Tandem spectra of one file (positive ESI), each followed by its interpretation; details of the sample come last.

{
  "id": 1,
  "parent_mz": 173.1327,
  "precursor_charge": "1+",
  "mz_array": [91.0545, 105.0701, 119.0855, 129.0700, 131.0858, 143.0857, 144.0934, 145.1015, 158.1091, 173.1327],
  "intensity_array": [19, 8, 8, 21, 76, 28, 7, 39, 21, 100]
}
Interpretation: Composition C13H17+; not identified further. Confidence 1.00. RT 18.7 min.
Annotated peaks: m/z 173.1327 C13H17+ precursor; m/z 158.1091 C12H14+•; m/z 145.1015 C11H13+; m/z 143.0857 C11H11+; m/z 131.0858 C10H11+; m/z 129.0700 C10H9+; m/z 119.0855 C9H11+; m/z 105.0701 C8H9+; m/z 91.0545 C7H7+

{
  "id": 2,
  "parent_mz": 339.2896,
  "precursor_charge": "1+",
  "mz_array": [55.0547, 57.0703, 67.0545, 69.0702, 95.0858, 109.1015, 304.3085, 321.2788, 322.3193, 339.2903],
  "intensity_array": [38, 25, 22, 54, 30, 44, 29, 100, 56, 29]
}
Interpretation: Composition C21H39O3+; not identified further. Confidence 1.00. RT 19.1 min.
Annotated peaks: m/z 339.2903 C21H39O3+ precursor; m/z 321.2788 C21H37O2+; m/z 109.1015 C8H13+; m/z 95.0858 C7H11+; m/z 69.0702 C5H9+; m/z 67.0545 C5H7+; m/z 57.0703 C4H9+; m/z 55.0547 C4H7+

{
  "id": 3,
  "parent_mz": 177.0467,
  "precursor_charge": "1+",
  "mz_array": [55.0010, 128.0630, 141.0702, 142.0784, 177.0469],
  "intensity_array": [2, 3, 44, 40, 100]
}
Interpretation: Composition C11H10Cl+; not identified further. Confidence 0.97. RT 18.6 min.
Annotated peaks: m/z 177.0469 C11H10Cl+ precursor; m/z 142.0784 C11H10+•; m/z 141.0702 C11H9+
Chance of each structure for C11H9Cl [M+H]+: 2-(chloromethylidene)-1H-naphthalene, ClC=C1C=Cc2ccccc2C1, p=0.16; 1-chloro-3-methylazulene, Cc1cc(Cl)c2cccccc1-2, p=0.07; none of these, p=0.77

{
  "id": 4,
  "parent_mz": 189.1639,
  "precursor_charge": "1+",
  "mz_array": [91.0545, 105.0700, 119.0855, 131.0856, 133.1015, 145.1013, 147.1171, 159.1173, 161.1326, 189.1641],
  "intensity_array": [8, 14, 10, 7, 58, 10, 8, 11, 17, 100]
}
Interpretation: Composition C14H21+; not identified further. Confidence 1.00. RT 18.9 min.
Annotated peaks: m/z 189.1641 C14H21+ precursor; m/z 161.1326 C12H17+; m/z 159.1173 C12H15+; m/z 147.1171 C11H15+; m/z 145.1013 C11H13+; m/z 133.1015 C10H13+; m/z 131.0856 C10H11+; m/z 119.0855 C9H11+; m/z 105.0700 C8H9+; m/z 91.0545 C7H7+
Chance of each structure for C14H22O [M+H-H2O]+: 2,6-Di-tert-butylphenol, CC(C)(C)c1cccc(C(C)(C)C)c1O, p=0.23; none of these, p=0.77

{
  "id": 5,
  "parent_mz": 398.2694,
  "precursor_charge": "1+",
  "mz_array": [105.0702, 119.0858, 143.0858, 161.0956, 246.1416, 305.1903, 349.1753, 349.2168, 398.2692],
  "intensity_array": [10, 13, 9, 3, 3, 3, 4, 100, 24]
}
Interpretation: Composition C25H36NO3+; not identified further. Confidence 1.00. RT 18.7 min.
Annotated peaks: m/z 398.2692 C25H36NO3+ precursor; m/z 349.2168 C24H29O2+; m/z 143.0858 C11H11+; m/z 119.0858 C9H11+; m/z 105.0702 C8H9+

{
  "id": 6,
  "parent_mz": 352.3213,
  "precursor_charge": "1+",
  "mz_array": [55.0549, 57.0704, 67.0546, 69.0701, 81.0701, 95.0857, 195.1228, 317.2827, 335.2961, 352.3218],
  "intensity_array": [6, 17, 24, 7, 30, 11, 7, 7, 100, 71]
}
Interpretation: Composition C22H42NO2+; not identified further. Confidence 0.99. RT 18.6 min.
Annotated peaks: m/z 352.3218 C22H42NO2+ precursor; m/z 335.2961 C22H39O2+; m/z 95.0857 C7H11+; m/z 81.0701 C6H9+; m/z 69.0701 C5H9+; m/z 67.0546 C5H7+; m/z 57.0704 C4H9+; m/z 55.0549 C4H7+

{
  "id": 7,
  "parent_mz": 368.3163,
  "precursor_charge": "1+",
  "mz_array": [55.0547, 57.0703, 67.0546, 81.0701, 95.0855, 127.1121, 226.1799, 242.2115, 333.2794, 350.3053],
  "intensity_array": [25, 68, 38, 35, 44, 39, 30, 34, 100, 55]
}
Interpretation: Ion C22H42NO3+, likely [M+H]+ of C22H41NO3; structure open. Confidence 0.84. RT 18.9 min.
Annotated peaks: m/z 350.3053 C22H40NO2+; m/z 333.2794 C22H37O2+; m/z 242.2115 C14H28NO2+; m/z 226.1799 C13H24NO2+; m/z 127.1121 C8H15O+; m/z 95.0855 C7H11+; m/z 81.0701 C6H9+; m/z 67.0546 C5H7+; m/z 57.0703 C4H9+; m/z 55.0547 C4H7+

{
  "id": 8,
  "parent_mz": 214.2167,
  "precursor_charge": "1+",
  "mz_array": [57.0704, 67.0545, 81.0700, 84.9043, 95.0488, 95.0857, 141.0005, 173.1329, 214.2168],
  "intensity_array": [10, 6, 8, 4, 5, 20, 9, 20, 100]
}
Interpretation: Composition C13H28NO+; not identified further. Confidence 0.96. RT 18.8 min.
Annotated peaks: m/z 214.2168 C13H28NO+ precursor; m/z 95.0857 C7H11+; m/z 81.0700 C6H9+; m/z 67.0545 C5H7+; m/z 57.0704 C4H9+

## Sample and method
Sample origin: Camellia sinensis
Instrument: Thermo Q-Exactive Focus
Material: dark tea leaves
Study: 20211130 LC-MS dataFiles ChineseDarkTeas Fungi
